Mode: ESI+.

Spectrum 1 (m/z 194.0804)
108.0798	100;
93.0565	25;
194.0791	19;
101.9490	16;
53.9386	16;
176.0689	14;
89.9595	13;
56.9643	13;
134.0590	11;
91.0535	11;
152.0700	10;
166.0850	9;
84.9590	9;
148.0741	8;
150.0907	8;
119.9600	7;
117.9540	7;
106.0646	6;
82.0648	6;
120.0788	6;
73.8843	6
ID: C10H12NO3+; most likely C10H11NO3 as [M+H]+. No structure assigned. Estimated probability 0.99. Eluted at 8.4 min.
Peak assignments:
194.0791 precursor
176.0689 C10H10NO2+ loss of H2O
166.0850 C9H12NO2+ loss of CO
152.0700 C8H10NO2+ loss of C2H2O
150.0907 C9H12NO+ loss of CO2
148.0741 C9H10NO+ loss of CH2O2
134.0590 C8H8NO+ loss of C2H4O2
108.0798 C7H10N+ loss of C3H2O3
106.0646 C7H8N+ loss of C3H4O3
93.0565 C6H7N+•
91.0535 C7H7+
82.0648 C5H8N+

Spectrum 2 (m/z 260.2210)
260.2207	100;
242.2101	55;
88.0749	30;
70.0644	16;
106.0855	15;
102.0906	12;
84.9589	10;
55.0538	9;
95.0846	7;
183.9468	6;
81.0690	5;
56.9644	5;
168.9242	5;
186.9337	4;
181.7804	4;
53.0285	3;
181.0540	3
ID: The ion is C14H30NO3+. Estimated probability 1.00. Eluted at 8.6 min.
Peak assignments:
260.2207 precursor
242.2101 C14H28NO2+ loss of H2O
95.0846 C7H11+
81.0690 C6H9+
55.0538 C4H7+

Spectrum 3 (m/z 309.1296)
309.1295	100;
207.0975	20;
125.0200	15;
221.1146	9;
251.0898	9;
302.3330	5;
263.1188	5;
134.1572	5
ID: C14H22NaO6+; most likely C14H22O6 as [M+Na]+. No structure assigned. Estimated probability 0.97. Eluted at 8.7 min.
Peak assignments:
309.1295 precursor
221.1146 C13H17O3+ loss of CH5NaO3
207.0975 C10H16NaO3+
125.0200 C4H6NaO3+
Structure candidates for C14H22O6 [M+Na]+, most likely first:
5-(3-oxobutanoyloxy)hexan-2-yl 3-oxobutanoate, CC(=O)CC(=O)OC(C)CCC(C)OC(=O)CC(C)=O: 0.05
[3-methyl-5-(3-oxobutanoyloxy)pentyl] 3-oxobutanoate, CC(=O)CC(=O)OCCC(C)CCOC(=O)CC(C)=O: 0.04
1-(3-oxobutanoyloxy)hexyl 3-oxobutanoate, CCCCCC(OC(=O)CC(C)=O)OC(=O)CC(C)=O: 0.04
6-(3-oxobutanoyloxy)hexyl 3-oxobutanoate, CC(=O)CC(=O)OCCCCCCOC(=O)CC(C)=O: 0.03
other: 0.84

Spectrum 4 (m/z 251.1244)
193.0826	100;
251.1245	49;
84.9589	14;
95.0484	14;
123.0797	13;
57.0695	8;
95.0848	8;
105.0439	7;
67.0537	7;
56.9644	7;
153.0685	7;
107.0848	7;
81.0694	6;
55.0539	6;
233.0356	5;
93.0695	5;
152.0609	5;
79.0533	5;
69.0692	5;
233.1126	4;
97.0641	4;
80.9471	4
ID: C12H20NaO4+; most likely C12H20O4 as [M+Na]+. No structure assigned. Estimated probability 0.93. Eluted at 9.9 min.
Peak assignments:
251.1245 precursor
233.1126 C12H18NaO3+ loss of H2O
193.0826 C9H14NaO3+ loss of C3H6O
123.0797 C8H11O+
107.0848 C8H11+
97.0641 C6H9O+
95.0848 C7H11+
95.0484 C6H7O+
93.0695 C7H9+
81.0694 C6H9+
79.0533 C6H7+
69.0692 C5H9+
67.0537 C5H7+
57.0695 C4H9+
55.0539 C4H7+

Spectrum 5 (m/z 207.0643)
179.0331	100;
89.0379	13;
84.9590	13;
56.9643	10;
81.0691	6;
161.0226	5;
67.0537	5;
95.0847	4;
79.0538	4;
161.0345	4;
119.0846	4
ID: C11H11O4+; most likely C11H10O4 as [M+H]+. No structure assigned. Estimated probability 0.94. Eluted at 11.4 min.
Peak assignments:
179.0331 C9H7O4+ loss of C2H4
161.0226 C9H5O3+ loss of C2H6O
119.0846 C9H11+ loss of C2O4
89.0379 C7H5+
79.0538 C6H7+
67.0537 C5H7+

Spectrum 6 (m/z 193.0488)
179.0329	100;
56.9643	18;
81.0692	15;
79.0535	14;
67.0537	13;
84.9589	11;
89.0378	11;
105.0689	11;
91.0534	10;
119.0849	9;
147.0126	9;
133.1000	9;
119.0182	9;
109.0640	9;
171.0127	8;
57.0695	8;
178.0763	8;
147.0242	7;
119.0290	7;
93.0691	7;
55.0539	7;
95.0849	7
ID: The ion is C10H9O4+. Estimated probability 0.99. Eluted at 11.4 min.
Peak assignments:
179.0329 C9H7O4+ loss of CH2
109.0640 C7H9O+ loss of C3O3
105.0689 C8H9+ loss of C2O4
93.0691 C7H9+ loss of C3O4
91.0534 C7H7+
89.0378 C7H5+
79.0535 C6H7+

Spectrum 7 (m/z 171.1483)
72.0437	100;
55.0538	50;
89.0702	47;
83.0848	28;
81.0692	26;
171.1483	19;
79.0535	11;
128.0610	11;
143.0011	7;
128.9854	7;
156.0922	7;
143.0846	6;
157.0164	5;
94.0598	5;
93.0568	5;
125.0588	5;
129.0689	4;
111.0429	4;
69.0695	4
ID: C9H19N2O+; most likely C9H18N2O as [M+H]+. No structure assigned. Estimated probability 0.93. Eluted at 12.2 min.
Peak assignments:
171.1483 precursor
89.0702 C3H9N2O+ loss of C6H10
83.0848 C6H11+ loss of C3H8N2O
81.0692 C6H9+ loss of C3H10N2O
79.0535 C6H7+ loss of C3H12N2O
72.0437 C3H6NO+ loss of C6H13N
69.0695 C5H9+
55.0538 C4H7+
Structure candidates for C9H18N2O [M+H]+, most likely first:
3-Cyclohexyl-1,1-dimethylurea, CN(C)C(=O)NC1CCCCC1: 0.38
other: 0.62

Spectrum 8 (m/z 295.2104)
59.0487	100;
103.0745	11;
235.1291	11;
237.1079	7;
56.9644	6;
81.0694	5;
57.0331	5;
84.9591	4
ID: C14H31O6+; most likely C14H30O6 as [M+H]+. No structure assigned. Likely class: Organooxygen compounds. Estimated probability 0.97. Eluted at 12.2 min.
Peak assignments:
103.0745 C5H11O2+
81.0694 C6H9+
59.0487 C3H7O+
57.0331 C3H5O+
Structure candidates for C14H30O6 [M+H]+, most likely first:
1,4-bis[2-(2-methoxyethoxy)ethoxy]butane, COCCOCCOCCCCOCCOCCOC: 0.06
CC(O)COC(C)COCCOCC(C)OCC(C)O: 0.05
other: 0.89

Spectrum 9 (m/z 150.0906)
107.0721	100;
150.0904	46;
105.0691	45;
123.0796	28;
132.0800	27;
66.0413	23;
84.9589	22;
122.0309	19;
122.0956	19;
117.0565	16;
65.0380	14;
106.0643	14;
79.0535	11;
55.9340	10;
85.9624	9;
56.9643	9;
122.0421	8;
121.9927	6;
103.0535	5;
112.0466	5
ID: C9H12NO+; most likely C9H11NO as [M+H]+. No structure assigned. Estimated probability 0.96. Eluted at 12.2 min.
Peak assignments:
150.0904 precursor
132.0800 C9H10N+ loss of H2O
123.0796 C8H11O+ loss of HCN
122.0956 C8H12N+ loss of CO
117.0565 C8H7N+•
107.0721 C7H9N+•
106.0643 C7H8N+ loss of C2H4O
105.0691 C8H9+ loss of CH3NO
103.0535 C8H7+ loss of CH5NO
79.0535 C6H7+ loss of C3H5NO
65.0380 C5H5+ loss of C4H7NO
Structure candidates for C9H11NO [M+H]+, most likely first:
N-(2,6-dimethylphenyl)formamide, Cc1cccc(C)c1NC=O: 0.07
N-(2,4-Dimethylphenyl)formamide, Cc1ccc(NC=O)c(C)c1: 0.07
other: 0.86

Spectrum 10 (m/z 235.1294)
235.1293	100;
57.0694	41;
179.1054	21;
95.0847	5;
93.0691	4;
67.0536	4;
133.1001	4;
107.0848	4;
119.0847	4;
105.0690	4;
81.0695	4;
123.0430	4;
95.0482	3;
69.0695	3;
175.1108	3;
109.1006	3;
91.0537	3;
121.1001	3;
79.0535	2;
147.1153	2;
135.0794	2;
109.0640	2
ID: The ion is C12H20NaO3+. Estimated probability 0.94. Eluted at 12.2 min.
Peak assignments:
235.1293 precursor
179.1054 C11H15O2+ loss of CH5NaO
175.1108 C12H15O+ loss of H5NaO2
147.1153 C11H15+ loss of CH5NaO3
135.0794 C9H11O+
133.1001 C10H13+
123.0430 C7H7O2+
121.1001 C9H13+
119.0847 C9H11+
109.1006 C8H13+
109.0640 C7H9O+
107.0848 C8H11+
105.0690 C8H9+
95.0847 C7H11+
95.0482 C6H7O+
93.0691 C7H9+
91.0537 C7H7+
81.0695 C6H9+
79.0535 C6H7+
69.0695 C5H9+
67.0536 C5H7+
57.0694 C4H9+
Structure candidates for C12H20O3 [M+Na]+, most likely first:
Dihydrojasmonic Acid, CCCCCC1C(=O)CCC1CC(=O)O: 0.28
other: 0.72

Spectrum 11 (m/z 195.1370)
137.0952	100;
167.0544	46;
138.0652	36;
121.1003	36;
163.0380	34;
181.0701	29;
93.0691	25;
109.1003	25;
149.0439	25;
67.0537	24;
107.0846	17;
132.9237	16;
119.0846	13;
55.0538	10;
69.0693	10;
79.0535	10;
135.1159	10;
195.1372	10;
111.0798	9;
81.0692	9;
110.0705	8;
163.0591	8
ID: The ion is C12H19O2+. Estimated probability 1.00. Eluted at 12.2 min.
Peak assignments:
195.1372 precursor
137.0952 C9H13O+ loss of C3H6O
135.1159 C10H15+ loss of C2H4O2
121.1003 C9H13+ loss of C3H6O2
119.0846 C9H11+ loss of C3H8O2
111.0798 C7H11O+ loss of C5H8O
109.1003 C8H13+ loss of C4H6O2
107.0846 C8H11+ loss of C4H8O2
93.0691 C7H9+
81.0692 C6H9+
79.0535 C6H7+
69.0693 C5H9+
67.0537 C5H7+
55.0538 C4H7+

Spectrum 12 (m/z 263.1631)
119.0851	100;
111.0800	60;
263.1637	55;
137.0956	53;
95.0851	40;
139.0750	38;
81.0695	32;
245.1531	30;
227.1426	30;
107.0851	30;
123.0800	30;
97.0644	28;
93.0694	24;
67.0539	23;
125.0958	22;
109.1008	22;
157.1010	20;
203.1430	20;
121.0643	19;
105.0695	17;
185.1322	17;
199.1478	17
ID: The ion is C16H23O3+. Estimated probability 1.00. Eluted at 12.2 min.
Peak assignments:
263.1637 precursor
139.0750 C8H11O2+
137.0956 C9H13O+
125.0958 C8H13O+
123.0800 C8H11O+
121.0643 C8H9O+
119.0851 C9H11+
111.0800 C7H11O+
109.1008 C8H13+
107.0851 C8H11+
105.0695 C8H9+
97.0644 C6H9O+
95.0851 C7H11+
93.0694 C7H9+
81.0695 C6H9+
67.0539 C5H7+

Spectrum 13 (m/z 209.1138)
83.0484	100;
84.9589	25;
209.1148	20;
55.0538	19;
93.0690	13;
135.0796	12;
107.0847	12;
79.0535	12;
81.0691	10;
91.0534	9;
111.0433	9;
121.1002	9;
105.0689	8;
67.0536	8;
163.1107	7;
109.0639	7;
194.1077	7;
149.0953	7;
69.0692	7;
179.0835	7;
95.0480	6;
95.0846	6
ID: The ion is C12H17O3+. Estimated probability 0.92. Eluted at 12.3 min.
Peak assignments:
209.1148 precursor
163.1107 C11H15O+ loss of CH2O2
149.0953 C10H13O+ loss of C2H4O2
135.0796 C9H11O+ loss of C3H6O2
121.1002 C9H13+ loss of C3H4O3
111.0433 C6H7O2+ loss of C6H10O
109.0639 C7H9O+
107.0847 C8H11+
105.0689 C8H9+
95.0846 C7H11+
95.0480 C6H7O+
93.0690 C7H9+
91.0534 C7H7+
83.0484 C5H7O+
81.0691 C6H9+
79.0535 C6H7+
69.0692 C5H9+
67.0536 C5H7+
55.0538 C4H7+

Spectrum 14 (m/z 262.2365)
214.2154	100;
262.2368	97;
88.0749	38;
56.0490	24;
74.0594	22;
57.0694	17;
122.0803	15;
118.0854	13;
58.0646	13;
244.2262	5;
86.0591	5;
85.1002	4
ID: The ion is C14H32NO3+. Estimated probability 0.98. Eluted at 12.3 min.
Peak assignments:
262.2368 precursor
214.2154 C13H28NO+ loss of CH4O2
122.0803 C4H12NO3+
118.0854 C5H12NO2+
88.0749 C4H10NO+
86.0591 C4H8NO+
85.1002 C6H13+
74.0594 C3H8NO+
58.0646 C3H8N+
57.0694 C4H9+
56.0490 C3H6N+

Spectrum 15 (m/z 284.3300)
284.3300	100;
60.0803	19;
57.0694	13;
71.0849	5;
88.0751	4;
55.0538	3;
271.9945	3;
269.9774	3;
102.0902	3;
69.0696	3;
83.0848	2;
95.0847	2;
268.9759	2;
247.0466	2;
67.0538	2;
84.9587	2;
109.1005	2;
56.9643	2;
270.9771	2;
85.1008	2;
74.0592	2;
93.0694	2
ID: The ion is C19H42N+. Estimated probability 1.00. Eluted at 12.5 min.
Peak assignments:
284.3300 precursor
85.1008 C6H13+
83.0848 C6H11+
71.0849 C5H11+
69.0696 C5H9+
60.0803 C3H10N+
57.0694 C4H9+
55.0538 C4H7+

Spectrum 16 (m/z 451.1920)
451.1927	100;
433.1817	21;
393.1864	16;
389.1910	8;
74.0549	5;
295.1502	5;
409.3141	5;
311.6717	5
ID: Best ion formula, uncertain: C21H32NaO9+. Estimated probability 0.86. Eluted at 12.5 min.
Peak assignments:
451.1927 precursor
433.1817 C21H30NaO8+ loss of H2O
389.1910 C20H30NaO6+ loss of CH2O3
295.1502 C14H24NaO5+

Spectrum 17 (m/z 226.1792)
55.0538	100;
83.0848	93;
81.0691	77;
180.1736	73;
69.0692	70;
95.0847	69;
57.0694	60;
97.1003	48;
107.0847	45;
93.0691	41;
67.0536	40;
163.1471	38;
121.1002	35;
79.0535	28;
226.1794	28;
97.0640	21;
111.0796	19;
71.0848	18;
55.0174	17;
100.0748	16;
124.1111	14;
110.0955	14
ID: The ion is C13H24NO2+. Estimated probability 0.99. Eluted at 12.5 min.
Peak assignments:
226.1794 precursor
180.1736 C12H22N+ loss of CH2O2
163.1471 C12H19+ loss of CH5NO2
124.1111 C8H14N+
121.1002 C9H13+
111.0796 C7H11O+
110.0955 C7H12N+
107.0847 C8H11+
100.0748 C5H10NO+
97.1003 C7H13+
97.0640 C6H9O+
95.0847 C7H11+
93.0691 C7H9+
83.0848 C6H11+
81.0691 C6H9+
79.0535 C6H7+
71.0848 C5H11+
69.0692 C5H9+
67.0536 C5H7+
57.0694 C4H9+
55.0538 C4H7+
55.0174 C3H3O+
Structure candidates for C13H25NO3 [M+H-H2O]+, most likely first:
13-amino-13-oxotridecanoic acid, NC(=O)CCCCCCCCCCCC(=O)O (in silico): 0.11
other: 0.89

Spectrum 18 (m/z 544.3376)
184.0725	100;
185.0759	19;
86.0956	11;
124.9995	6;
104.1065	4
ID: Level 3: LPC 20:4 | C28H50NO7P | [M+H]+. Eluted at 12.5 min.
Peak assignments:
184.0725 C5H15NO4P+
124.9995 C2H6O4P+
104.1065 C5H14NO+
86.0956 C5H12N+

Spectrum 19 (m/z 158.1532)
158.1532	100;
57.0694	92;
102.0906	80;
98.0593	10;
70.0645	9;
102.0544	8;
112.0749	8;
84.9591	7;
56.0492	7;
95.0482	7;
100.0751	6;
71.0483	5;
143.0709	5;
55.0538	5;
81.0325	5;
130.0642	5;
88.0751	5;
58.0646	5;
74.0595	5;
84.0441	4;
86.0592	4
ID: C9H20NO+; most likely C9H19NO as [M+H]+. No structure assigned. Estimated probability 0.96. Eluted at 12.6 min.
Peak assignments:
158.1532 precursor
102.0906 C5H12NO+ loss of C4H8
100.0751 C5H10NO+ loss of C4H10
88.0751 C4H10NO+ loss of C5H10
86.0592 C4H8NO+ loss of C5H12
74.0595 C3H8NO+ loss of C6H12
71.0483 C4H7O+ loss of C5H13N
70.0645 C4H8N+ loss of C5H12O
58.0646 C3H8N+
57.0694 C4H9+
56.0492 C3H6N+
55.0538 C4H7+

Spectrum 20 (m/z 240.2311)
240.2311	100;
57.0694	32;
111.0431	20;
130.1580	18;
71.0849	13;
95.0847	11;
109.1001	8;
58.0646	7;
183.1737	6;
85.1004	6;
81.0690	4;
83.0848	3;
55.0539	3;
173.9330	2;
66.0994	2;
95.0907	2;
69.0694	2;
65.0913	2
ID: The ion is C15H30NO+. Possibly formed in the source. Estimated probability 0.97. Eluted at 12.6 min.
Peak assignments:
240.2311 precursor
183.1737 C12H23O+ loss of C3H7N
130.1580 C8H20N+
109.1001 C8H13+
95.0847 C7H11+
85.1004 C6H13+
83.0848 C6H11+
81.0690 C6H9+
71.0849 C5H11+
69.0694 C5H9+
58.0646 C3H8N+
57.0694 C4H9+
55.0539 C4H7+

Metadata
Mass spectrometer: Orbitrap Fusion Lumos
Run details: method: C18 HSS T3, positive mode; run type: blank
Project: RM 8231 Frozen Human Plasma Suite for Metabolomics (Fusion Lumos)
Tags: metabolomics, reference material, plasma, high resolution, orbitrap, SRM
